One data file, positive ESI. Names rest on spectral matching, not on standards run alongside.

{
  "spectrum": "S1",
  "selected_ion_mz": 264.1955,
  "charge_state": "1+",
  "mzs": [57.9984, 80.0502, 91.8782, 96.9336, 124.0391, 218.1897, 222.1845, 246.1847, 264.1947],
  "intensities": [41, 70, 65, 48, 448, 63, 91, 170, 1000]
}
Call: C16H26NO2+; most likely C16H25NO2 as [M+H]+. No structure assigned. Confidence 0.72. Retention time: 4514 s.
Assigned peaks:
- m/z 80.0502 C5H6N+
- m/z 124.0391 C6H6NO2+
- m/z 218.1897 C15H24N+
- m/z 222.1845 C14H24NO+
- m/z 246.1847 C16H24NO+
- m/z 264.1947 precursor

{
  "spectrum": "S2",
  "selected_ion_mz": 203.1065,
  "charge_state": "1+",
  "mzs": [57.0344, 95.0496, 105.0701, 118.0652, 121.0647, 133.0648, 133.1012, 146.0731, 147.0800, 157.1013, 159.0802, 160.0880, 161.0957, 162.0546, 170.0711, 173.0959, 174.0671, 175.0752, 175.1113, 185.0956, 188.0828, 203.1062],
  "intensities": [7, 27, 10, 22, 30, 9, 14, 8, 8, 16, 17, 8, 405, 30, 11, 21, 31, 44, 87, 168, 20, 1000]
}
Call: Ion formula C13H15O2+; adduct and structure open. Confidence 0.97. Retention time: 4515 s.
Assigned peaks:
- m/z 95.0496 C6H7O+
- m/z 121.0647 C8H9O+
- m/z 159.0802 C11H11O+
- m/z 161.0957 C11H13O+
- m/z 173.0959 C12H13O+
- m/z 175.0752 C11H11O2+
- m/z 175.1113 C12H15O+
- m/z 185.0956 C13H13O+
- m/z 203.1062 precursor

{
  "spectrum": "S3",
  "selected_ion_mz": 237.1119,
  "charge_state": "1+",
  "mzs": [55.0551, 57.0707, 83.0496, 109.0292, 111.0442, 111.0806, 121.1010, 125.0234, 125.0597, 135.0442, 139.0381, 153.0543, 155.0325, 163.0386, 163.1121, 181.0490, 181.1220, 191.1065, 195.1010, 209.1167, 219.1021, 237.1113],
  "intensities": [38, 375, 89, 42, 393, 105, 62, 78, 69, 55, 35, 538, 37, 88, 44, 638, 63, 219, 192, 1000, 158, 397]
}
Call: Ion formula C13H17O4+; adduct and structure open. Confidence 0.99. Retention time: 4515 s.
Assigned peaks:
- m/z 57.0707 C4H9+
- m/z 83.0496 C5H7O+
- m/z 109.0292 C6H5O2+
- m/z 111.0442 C6H7O2+
- m/z 111.0806 C7H11O+
- m/z 121.1010 C9H13+
- m/z 125.0234 C6H5O3+
- m/z 125.0597 C7H9O2+
- m/z 135.0442 C8H7O2+
- m/z 153.0543 C8H9O3+
- m/z 163.0386 C9H7O3+
- m/z 163.1121 C11H15O+
- m/z 181.0490 C9H9O4+
- m/z 181.1220 C11H17O2+
- m/z 191.1065 C12H15O2+
- m/z 195.1010 C11H15O3+
- m/z 209.1167 C12H17O3+
- m/z 219.1021 C13H15O3+
- m/z 237.1113 precursor

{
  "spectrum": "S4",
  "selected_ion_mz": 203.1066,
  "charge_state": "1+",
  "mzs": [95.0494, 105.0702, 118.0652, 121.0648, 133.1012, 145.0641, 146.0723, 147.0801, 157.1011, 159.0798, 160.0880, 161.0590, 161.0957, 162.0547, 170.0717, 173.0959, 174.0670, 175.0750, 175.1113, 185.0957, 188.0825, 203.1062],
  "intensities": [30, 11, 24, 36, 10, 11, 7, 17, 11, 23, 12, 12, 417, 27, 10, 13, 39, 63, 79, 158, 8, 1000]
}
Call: Ion formula C13H15O2+; adduct and structure open. Confidence 0.97. Retention time: 4516 s.
Assigned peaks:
- m/z 95.0494 C6H7O+
- m/z 121.0648 C8H9O+
- m/z 147.0801 C10H11O+
- m/z 159.0798 C11H11O+
- m/z 161.0957 C11H13O+
- m/z 175.0750 C11H11O2+
- m/z 175.1113 C12H15O+
- m/z 185.0957 C13H13O+
- m/z 203.1062 precursor

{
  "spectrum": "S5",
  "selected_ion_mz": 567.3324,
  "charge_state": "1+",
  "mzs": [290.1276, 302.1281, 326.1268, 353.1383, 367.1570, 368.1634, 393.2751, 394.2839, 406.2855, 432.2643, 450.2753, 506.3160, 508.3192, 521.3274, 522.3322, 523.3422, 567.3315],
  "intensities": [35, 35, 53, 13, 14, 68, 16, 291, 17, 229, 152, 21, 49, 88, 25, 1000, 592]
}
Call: Not annotated. Retention time: 4517 s.

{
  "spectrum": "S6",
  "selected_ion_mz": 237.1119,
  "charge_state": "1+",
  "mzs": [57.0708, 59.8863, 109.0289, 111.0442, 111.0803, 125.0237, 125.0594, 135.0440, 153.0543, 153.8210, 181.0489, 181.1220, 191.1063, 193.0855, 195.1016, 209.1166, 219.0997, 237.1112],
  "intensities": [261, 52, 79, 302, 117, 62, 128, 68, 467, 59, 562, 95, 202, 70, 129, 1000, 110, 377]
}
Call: Ion formula C13H17O4+; adduct and structure open. Confidence 0.99. Retention time: 4517 s.
Assigned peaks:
- m/z 57.0708 C4H9+
- m/z 109.0289 C6H5O2+
- m/z 111.0442 C6H7O2+
- m/z 111.0803 C7H11O+
- m/z 125.0237 C6H5O3+
- m/z 125.0594 C7H9O2+
- m/z 135.0440 C8H7O2+
- m/z 153.0543 C8H9O3+
- m/z 181.0489 C9H9O4+
- m/z 181.1220 C11H17O2+
- m/z 191.1063 C12H15O2+
- m/z 193.0855 C11H13O3+
- m/z 195.1016 C11H15O3+
- m/z 209.1166 C12H17O3+
- m/z 219.0997 C13H15O3+
- m/z 237.1112 precursor

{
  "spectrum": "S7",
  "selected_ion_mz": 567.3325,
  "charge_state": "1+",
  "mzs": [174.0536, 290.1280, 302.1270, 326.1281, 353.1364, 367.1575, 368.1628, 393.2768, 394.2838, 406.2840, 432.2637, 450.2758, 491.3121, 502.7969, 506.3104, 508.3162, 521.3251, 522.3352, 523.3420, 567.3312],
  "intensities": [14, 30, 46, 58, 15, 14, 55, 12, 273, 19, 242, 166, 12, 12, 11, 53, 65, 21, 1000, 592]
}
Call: Unknown. Retention time: 4518 s.

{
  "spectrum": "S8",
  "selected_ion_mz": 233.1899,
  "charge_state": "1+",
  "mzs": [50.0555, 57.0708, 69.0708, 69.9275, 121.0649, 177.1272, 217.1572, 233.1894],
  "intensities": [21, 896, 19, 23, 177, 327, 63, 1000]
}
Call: Ion formula C16H25O+; adduct and structure open. Confidence 1.00. Retention time: 4518 s.
Assigned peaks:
- m/z 57.0708 C4H9+
- m/z 121.0649 C8H9O+
- m/z 177.1272 C12H17O+
- m/z 217.1572 C15H21O+
- m/z 233.1894 precursor

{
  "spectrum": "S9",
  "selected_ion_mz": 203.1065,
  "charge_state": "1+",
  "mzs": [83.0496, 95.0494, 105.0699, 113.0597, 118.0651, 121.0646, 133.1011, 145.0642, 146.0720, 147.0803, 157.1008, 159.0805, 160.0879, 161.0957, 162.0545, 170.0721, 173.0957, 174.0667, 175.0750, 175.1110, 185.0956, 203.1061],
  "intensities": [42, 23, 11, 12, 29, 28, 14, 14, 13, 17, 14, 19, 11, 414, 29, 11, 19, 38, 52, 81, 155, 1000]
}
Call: Ion formula C13H15O2+; adduct and structure open. Confidence 0.97. Retention time: 4519 s.
Assigned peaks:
- m/z 83.0496 C5H7O+
- m/z 95.0494 C6H7O+
- m/z 121.0646 C8H9O+
- m/z 147.0803 C10H11O+
- m/z 159.0805 C11H11O+
- m/z 161.0957 C11H13O+
- m/z 173.0957 C12H13O+
- m/z 175.0750 C11H11O2+
- m/z 175.1110 C12H15O+
- m/z 185.0956 C13H13O+
- m/z 203.1061 precursor

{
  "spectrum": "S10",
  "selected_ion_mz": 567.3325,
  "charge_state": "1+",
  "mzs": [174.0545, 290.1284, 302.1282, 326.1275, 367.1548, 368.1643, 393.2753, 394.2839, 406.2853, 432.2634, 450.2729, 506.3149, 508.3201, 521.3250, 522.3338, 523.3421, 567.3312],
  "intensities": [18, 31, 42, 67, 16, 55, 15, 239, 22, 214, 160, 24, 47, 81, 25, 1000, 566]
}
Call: Unassigned. Retention time: 4519 s.

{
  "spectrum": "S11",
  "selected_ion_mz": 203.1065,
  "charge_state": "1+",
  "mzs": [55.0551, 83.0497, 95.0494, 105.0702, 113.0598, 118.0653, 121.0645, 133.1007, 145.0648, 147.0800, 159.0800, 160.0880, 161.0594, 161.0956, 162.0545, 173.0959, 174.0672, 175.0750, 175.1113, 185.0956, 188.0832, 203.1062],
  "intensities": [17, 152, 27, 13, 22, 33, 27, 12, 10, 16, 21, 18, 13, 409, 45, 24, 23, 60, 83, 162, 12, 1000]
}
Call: Ion formula C13H15O2+; adduct and structure open. Confidence 0.99. Retention time: 4520 s.
Assigned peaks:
- m/z 55.0551 C4H7+
- m/z 83.0497 C5H7O+
- m/z 95.0494 C6H7O+
- m/z 113.0598 C6H9O2+
- m/z 121.0645 C8H9O+
- m/z 159.0800 C11H11O+
- m/z 161.0956 C11H13O+
- m/z 173.0959 C12H13O+
- m/z 175.0750 C11H11O2+
- m/z 175.1113 C12H15O+
- m/z 185.0956 C13H13O+
- m/z 203.1062 precursor

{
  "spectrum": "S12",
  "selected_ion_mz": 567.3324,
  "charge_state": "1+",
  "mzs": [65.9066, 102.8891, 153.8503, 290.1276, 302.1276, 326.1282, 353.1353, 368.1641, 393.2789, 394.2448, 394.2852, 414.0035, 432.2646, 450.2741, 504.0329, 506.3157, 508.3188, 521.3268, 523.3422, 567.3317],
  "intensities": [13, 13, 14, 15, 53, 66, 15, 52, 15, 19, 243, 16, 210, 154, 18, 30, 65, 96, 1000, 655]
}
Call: Unknown. Retention time: 4520 s.

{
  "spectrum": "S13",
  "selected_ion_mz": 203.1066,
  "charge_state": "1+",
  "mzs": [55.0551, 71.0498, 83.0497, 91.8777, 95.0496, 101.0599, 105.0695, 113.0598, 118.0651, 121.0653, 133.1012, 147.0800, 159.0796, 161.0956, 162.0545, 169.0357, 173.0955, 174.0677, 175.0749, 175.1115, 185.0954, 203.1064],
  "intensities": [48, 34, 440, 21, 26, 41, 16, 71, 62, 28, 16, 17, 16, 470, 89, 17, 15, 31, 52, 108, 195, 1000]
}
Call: Ion formula C13H15O2+; adduct and structure open. Confidence 0.99. Retention time: 4521 s.
Assigned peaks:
- m/z 55.0551 C4H7+
- m/z 71.0498 C4H7O+
- m/z 83.0497 C5H7O+
- m/z 95.0496 C6H7O+
- m/z 101.0599 C5H9O2+
- m/z 113.0598 C6H9O2+
- m/z 121.0653 C8H9O+
- m/z 161.0956 C11H13O+
- m/z 175.0749 C11H11O2+
- m/z 175.1115 C12H15O+
- m/z 185.0954 C13H13O+
- m/z 203.1064 precursor

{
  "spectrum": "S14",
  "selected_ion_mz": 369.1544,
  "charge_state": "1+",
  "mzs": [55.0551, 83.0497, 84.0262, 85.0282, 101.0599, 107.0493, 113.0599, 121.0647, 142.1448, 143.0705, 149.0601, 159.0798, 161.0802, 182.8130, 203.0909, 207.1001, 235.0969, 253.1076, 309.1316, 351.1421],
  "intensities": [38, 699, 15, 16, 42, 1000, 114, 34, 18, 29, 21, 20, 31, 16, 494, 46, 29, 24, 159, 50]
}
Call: C18H25O8+; most likely C18H24O8 as [M+H]+. No structure assigned. Confidence 1.00. Retention time: 4522 s.
Assigned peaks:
- m/z 83.0497 C5H7O+
- m/z 101.0599 C5H9O2+
- m/z 107.0493 C7H7O+
- m/z 113.0599 C6H9O2+
- m/z 203.0909 C9H15O5+
- m/z 207.1001 C12H15O3+
- m/z 309.1316 C16H21O6+
- m/z 351.1421 C18H23O7+
Possible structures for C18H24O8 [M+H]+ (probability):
- CC(=O)OCC(CO)(COC(C)=O)COC(=O)CCc1ccc(O)cc1 (in silico) (0.19)
- none of these (0.81)

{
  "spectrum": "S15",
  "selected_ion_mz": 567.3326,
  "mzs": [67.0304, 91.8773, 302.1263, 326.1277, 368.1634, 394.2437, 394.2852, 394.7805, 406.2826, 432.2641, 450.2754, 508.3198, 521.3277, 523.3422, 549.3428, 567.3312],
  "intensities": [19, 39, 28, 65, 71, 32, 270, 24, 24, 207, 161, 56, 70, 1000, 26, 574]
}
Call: Unknown. Retention time: 4522 s.

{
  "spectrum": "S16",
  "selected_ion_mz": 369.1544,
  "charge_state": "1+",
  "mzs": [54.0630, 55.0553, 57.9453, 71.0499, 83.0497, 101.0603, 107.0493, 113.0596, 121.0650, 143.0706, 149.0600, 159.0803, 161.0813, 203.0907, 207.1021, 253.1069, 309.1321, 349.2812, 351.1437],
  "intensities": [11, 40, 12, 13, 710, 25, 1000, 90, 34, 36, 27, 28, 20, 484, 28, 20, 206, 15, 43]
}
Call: C18H25O8+; most likely C18H24O8 as [M+H]+. No structure assigned. Confidence 1.00. Retention time: 4523 s.
Assigned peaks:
- m/z 55.0553 C4H7+
- m/z 83.0497 C5H7O+
- m/z 107.0493 C7H7O+
- m/z 113.0596 C6H9O2+
- m/z 203.0907 C9H15O5+
- m/z 309.1321 C16H21O6+
- m/z 351.1437 C18H23O7+
Possible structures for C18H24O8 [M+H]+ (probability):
- CC(=O)OCC(CO)(COC(C)=O)COC(=O)CCc1ccc(O)cc1 (in silico) (0.19)
- none of these (0.81)

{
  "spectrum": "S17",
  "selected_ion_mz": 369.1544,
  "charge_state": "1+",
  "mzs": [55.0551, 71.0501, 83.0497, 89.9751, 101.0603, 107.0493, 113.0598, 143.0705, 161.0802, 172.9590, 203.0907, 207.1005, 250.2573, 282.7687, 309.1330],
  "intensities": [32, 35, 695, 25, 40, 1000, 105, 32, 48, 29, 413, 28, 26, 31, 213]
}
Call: C18H25O8+; most likely C18H24O8 as [M+H]+. No structure assigned. Confidence 1.00. Retention time: 4525 s.
Assigned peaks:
- m/z 83.0497 C5H7O+
- m/z 101.0603 C5H9O2+
- m/z 107.0493 C7H7O+
- m/z 113.0598 C6H9O2+
- m/z 161.0802 C7H13O4+
- m/z 203.0907 C9H15O5+
- m/z 309.1330 C16H21O6+
Possible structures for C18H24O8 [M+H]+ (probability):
- CC(=O)OCC(CO)(COC(C)=O)COC(=O)CCc1ccc(O)cc1 (in silico) (0.19)
- none of these (0.81)

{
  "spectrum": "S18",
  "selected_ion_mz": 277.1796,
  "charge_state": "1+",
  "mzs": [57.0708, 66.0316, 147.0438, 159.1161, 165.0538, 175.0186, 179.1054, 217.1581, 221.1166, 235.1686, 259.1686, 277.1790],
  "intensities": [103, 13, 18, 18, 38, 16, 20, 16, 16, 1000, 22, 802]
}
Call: Ion formula C17H25O3+; adduct and structure open. Confidence 0.99. Retention time: 4526 s.
Assigned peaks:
- m/z 57.0708 C4H9+
- m/z 235.1686 C15H23O2+
- m/z 277.1790 precursor

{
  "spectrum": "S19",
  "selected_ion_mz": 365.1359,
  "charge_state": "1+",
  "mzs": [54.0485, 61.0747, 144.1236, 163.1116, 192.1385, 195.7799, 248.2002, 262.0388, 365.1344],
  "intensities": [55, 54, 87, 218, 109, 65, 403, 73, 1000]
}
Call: Unknown. Retention time: 4527 s.

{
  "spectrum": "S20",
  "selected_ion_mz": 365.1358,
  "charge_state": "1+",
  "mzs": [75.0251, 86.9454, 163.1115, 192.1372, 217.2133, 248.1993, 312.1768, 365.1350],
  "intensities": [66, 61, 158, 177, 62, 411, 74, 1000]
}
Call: No confident match or formula. Retention time: 4528 s.

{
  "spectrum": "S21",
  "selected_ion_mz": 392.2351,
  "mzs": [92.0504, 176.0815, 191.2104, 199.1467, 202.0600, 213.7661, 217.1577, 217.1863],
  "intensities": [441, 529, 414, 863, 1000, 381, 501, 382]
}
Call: Unassigned. Retention time: 4528 s.

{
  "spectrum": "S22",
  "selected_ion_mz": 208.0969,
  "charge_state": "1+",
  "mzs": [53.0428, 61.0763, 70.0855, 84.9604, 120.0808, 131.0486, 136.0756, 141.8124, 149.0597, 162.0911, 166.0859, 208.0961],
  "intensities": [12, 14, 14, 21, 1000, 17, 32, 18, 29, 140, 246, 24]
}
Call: [M+H]+ of N-acetylphenylalanine (C11H13NO3); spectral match. CC(=O)NC(Cc1ccccc1)C(=O)O. Retention time: 4530 s.
Assigned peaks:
- m/z 120.0808 C8H10N+ phenylalanine immonium
- m/z 131.0486 C9H7O+
- m/z 149.0597 C9H9O2+ from *C(Cc1ccccc1)C(=O)O
- m/z 162.0911 C10H12NO+
- m/z 166.0859 C9H12NO2+
- m/z 208.0961 precursor

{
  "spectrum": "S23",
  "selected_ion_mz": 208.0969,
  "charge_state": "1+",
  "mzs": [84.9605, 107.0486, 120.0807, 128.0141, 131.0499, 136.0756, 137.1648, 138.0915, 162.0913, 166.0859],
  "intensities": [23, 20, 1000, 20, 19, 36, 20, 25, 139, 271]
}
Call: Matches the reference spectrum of N-acetylphenylalanine. Formula C11H13NO3, ion [M+H]+, structure CC(=O)NC(Cc1ccccc1)C(=O)O. Retention time: 4532 s.
Assigned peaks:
- m/z 120.0807 C8H10N+ phenylalanine immonium
- m/z 131.0499 C9H7O+
- m/z 162.0913 C10H12NO+
- m/z 166.0859 C9H12NO2+

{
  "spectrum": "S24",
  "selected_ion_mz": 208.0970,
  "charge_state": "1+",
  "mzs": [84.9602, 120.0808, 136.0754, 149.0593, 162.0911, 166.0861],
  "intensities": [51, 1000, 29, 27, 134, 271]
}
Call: Neutral formula C11H13NO3 ([M+H]+); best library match N-acetylphenylalanine, SMILES CC(=O)NC(Cc1ccccc1)C(=O)O. Retention time: 4534 s.
Assigned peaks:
- m/z 120.0808 C8H10N+ phenylalanine immonium
- m/z 149.0593 C9H9O2+ from *C(Cc1ccccc1)C(=O)O
- m/z 162.0911 C10H12NO+
- m/z 166.0861 C9H12NO2+

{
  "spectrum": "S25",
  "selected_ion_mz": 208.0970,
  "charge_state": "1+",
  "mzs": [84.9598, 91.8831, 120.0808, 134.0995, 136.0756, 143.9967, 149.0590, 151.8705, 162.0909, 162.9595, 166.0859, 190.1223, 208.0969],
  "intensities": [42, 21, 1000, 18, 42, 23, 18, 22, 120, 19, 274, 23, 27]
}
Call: Neutral formula C11H13NO3 ([M+H]+); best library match N-acetylphenylalanine, SMILES CC(=O)NC(Cc1ccccc1)C(=O)O. Retention time: 4535 s.
Assigned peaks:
- m/z 120.0808 C8H10N+ phenylalanine immonium
- m/z 149.0590 C9H9O2+ from *C(Cc1ccccc1)C(=O)O
- m/z 162.0909 C10H12NO+
- m/z 166.0859 C9H12NO2+
- m/z 208.0969 precursor

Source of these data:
Source: Streptomyces coelicolor
Mass spectrometer: Diones UltiMate 3000
Preparation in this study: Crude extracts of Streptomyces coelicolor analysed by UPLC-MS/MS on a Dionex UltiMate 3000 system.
Data set: Streptomyces data August 2019
